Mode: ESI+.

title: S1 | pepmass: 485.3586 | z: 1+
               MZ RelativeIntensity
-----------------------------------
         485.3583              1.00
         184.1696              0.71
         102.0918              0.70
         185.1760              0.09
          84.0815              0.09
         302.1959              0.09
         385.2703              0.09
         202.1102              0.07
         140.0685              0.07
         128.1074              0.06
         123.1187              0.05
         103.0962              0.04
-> Ion C26H49N2O6+, likely [M+H]+ of C26H48N2O6; structure open. Observed at 49 s.
Peak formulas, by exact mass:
  m/z 84.0815 C5H10N+
  m/z 102.0918 C5H12NO+
  m/z 128.1074 C7H14NO+
  m/z 184.1696 C11H22NO+
  m/z 202.1102 C12H14N2O+•
  m/z 302.1959 C15H28NO5+ (loss of C11H21NO)
  m/z 385.2703 C20H37N2O5+ (loss of C6H12O)
  m/z 485.3583 precursor
Candidates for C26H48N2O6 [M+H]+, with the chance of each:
  CC1(C)CC(OC(=O)CCC(=O)OC2CC(C)(C)N(CCO)C(C)(C)C2)CC(C)(C)N1CCO, p=49%
  CCON1C(C)(C)CC(OC(=O)CCC(=O)OC2CC(C)(C)N(OCC)C(C)(C)C2)CC1(C)C, p=5%
  not listed, p=46%

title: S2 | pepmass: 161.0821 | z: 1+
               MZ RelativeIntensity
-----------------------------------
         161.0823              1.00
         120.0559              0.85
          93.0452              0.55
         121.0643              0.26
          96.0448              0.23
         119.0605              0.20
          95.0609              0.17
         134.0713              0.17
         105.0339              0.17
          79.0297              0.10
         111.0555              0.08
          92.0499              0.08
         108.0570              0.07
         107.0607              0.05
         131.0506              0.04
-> Ion formula C8H9N4+; adduct and structure open. Observed at 26 s.
Peak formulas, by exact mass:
  m/z 79.0297 C4H3N2+ (loss of C4H6N2)
  m/z 92.0499 C6H6N+ (loss of C2H3N3)
  m/z 93.0452 C5H5N2+ (loss of C3H4N2)
  m/z 95.0609 C5H7N2+ (loss of C3H2N2)
  m/z 107.0607 C6H7N2+ (loss of C2H2N2)
  m/z 108.0570 C5H6N3+ (loss of C3H3N)
  m/z 119.0605 C7H7N2+ (loss of CH2N2)
  m/z 120.0559 C6H6N3+ (loss of C2H3N)
  m/z 121.0643 C6H7N3+•
  m/z 134.0713 C7H8N3+ (loss of HCN)
  m/z 161.0823 precursor

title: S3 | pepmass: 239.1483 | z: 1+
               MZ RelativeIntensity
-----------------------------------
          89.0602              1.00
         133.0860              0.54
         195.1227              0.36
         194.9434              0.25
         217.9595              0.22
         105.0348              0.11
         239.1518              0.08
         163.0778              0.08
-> Ion formula C10H23O6+; adduct and structure open. May be an in-source fragment. Observed at 50 s.
Peak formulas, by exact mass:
  m/z 89.0602 C4H9O2+ (loss of C6H14O4)
  m/z 105.0348 C7H5O+ (loss of C3H18O5)
  m/z 133.0860 C6H13O3+ (loss of C4H10O3)
  m/z 195.1227 C8H19O5+ (loss of C2H4O)
  m/z 239.1518 precursor

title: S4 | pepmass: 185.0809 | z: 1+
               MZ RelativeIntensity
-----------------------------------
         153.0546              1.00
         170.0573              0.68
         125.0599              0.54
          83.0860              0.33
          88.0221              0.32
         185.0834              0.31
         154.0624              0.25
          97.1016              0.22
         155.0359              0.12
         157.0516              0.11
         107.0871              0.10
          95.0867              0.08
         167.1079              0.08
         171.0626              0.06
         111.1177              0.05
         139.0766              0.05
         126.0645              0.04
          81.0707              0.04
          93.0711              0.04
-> Ion C9H13O4+, likely [M+H]+ of C9H12O4; structure open. Class: Phenols. Observed at 28 s.
Peak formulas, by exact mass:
  m/z 81.0707 C6H9+ (loss of C3H4O4)
  m/z 83.0860 C6H11+ (loss of C3H2O4)
  m/z 93.0711 C7H9+ (loss of C2H4O4)
  m/z 95.0867 C7H11+ (loss of C2H2O4)
  m/z 97.1016 C7H13+ (loss of C2O4)
  m/z 125.0599 C7H9O2+ (loss of C2H4O2)
  m/z 139.0766 C8H11O2+ (loss of CH2O2)
  m/z 153.0546 C8H9O3+ (loss of CH4O)
  m/z 154.0624 C8H10O3+•
  m/z 170.0573 C8H10O4+•
  m/z 185.0834 precursor

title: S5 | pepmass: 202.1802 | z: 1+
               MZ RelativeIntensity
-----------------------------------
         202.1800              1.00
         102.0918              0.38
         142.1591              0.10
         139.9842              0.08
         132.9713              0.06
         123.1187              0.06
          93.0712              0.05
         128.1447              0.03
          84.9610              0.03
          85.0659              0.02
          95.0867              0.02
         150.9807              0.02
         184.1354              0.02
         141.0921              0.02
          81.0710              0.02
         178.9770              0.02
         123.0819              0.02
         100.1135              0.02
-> Ion formula C11H24NO2+; adduct and structure open. Observed at 34 s.
Peak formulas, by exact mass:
  m/z 81.0710 C6H9+ (loss of C5H15NO2)
  m/z 85.0659 C5H9O+ (loss of C6H15NO)
  m/z 93.0712 C7H9+ (loss of C4H15NO2)
  m/z 95.0867 C7H11+ (loss of C4H13NO2)
  m/z 202.1800 precursor

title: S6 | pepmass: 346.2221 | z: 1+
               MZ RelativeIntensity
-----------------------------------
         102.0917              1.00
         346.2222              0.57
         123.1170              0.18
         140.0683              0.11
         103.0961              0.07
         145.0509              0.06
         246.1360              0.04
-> Ion C17H32NO6+, likely [M+H]+ of C17H31NO6; structure open. Observed at 41 s.
Peak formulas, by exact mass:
  m/z 102.0917 C5H12NO+
  m/z 123.1170 C9H15+
  m/z 145.0509 C6H9O4+
  m/z 246.1360 C11H20NO5+ (loss of C6H12O)
  m/z 346.2222 precursor
Candidates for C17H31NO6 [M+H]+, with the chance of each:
  CC1(C)CC(OC(=O)CCC(=O)OCCO)CC(C)(C)N1CCO (in silico), p=16%
  CC1(C)CC(OCCOC(=O)CCC(=O)O)CC(C)(C)N1CCO (in silico), p=5%
  not listed, p=79%

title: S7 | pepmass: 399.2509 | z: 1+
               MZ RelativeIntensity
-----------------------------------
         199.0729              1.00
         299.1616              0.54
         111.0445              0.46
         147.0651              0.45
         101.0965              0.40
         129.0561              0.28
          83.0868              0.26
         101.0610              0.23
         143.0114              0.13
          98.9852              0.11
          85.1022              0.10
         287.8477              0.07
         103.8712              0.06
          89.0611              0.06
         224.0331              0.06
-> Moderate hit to Tri(butoxyethyl)phosphate, CCCCOCCOP(=O)(OCCOCCCC)OCCOCCCC; C18H39O7P as [M+H]+. The formula is firmer than the structure. Observed at 3 s.
Peak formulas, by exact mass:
  m/z 83.0868 C6H11+
  m/z 98.9852 H4O4P+
  m/z 101.0965 C6H13O+
  m/z 143.0114 C2H8O5P+
  m/z 199.0729 C6H16O5P+
  m/z 299.1616 C12H28O6P+ (loss of C6H12O)

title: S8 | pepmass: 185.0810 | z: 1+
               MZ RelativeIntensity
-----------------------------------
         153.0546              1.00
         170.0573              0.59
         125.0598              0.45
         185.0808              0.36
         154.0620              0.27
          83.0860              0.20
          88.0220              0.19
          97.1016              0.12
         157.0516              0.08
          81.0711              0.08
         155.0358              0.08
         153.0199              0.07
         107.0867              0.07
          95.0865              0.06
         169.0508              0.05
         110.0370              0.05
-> Ion C9H13O4+, likely [M+H]+ of C9H12O4; structure open. Class: Phenols. Observed at 3 s.
Peak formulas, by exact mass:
  m/z 81.0711 C6H9+ (loss of C3H4O4)
  m/z 83.0860 C6H11+ (loss of C3H2O4)
  m/z 95.0865 C7H11+ (loss of C2H2O4)
  m/z 97.1016 C7H13+ (loss of C2O4)
  m/z 107.0867 C8H11+ (loss of CH2O4)
  m/z 125.0598 C7H9O2+ (loss of C2H4O2)
  m/z 153.0546 C8H9O3+ (loss of CH4O)
  m/z 154.0620 C8H10O3+•
  m/z 169.0508 C8H9O4+ (loss of CH4)
  m/z 170.0573 C8H10O4+•
  m/z 185.0808 precursor

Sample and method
Listed for the study as a whole: Homo sapiens, environmental samples
MS platform: Orbitrap (Q-Exactive)
Preparation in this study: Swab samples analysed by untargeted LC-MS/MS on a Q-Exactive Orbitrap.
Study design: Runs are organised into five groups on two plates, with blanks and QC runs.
Run details: material: swab
Repository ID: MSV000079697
